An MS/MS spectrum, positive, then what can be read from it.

Spectrum(title=1, precursor_mz=291.1604, z="1+", MZ=[109.0657,119.0863,157.1018,185.1332,203.1076,217.1232,231.1382,245.1545,273.1501,291.1612], rel_int=[44.63,38.50,43.31,38.16,37.45,41.21,47.61,47.61,43.16,100.00], ann=["C7H9O+","C9H11+","C12H13+","C14H17+","C13H15O2+ (C4H8O2 lost)","C14H17O2+ (C3H6O2 lost)","C15H19O2+ (C2H4O2 lost)","C16H21O2+ (CH2O2 lost)","C17H21O3+ (H2O lost)","C17H23O4+ precursor"])
Assignment: Ion formula C17H23O4+; adduct and structure open. It comes off at 451 s.

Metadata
Listed for the study as a whole: Synechococcus, environmental samples
MS platform: Q Exactive
Method: Pos mode, MS2
Dataset: Dissolved organic matter and algal extract Interlab Study 2021
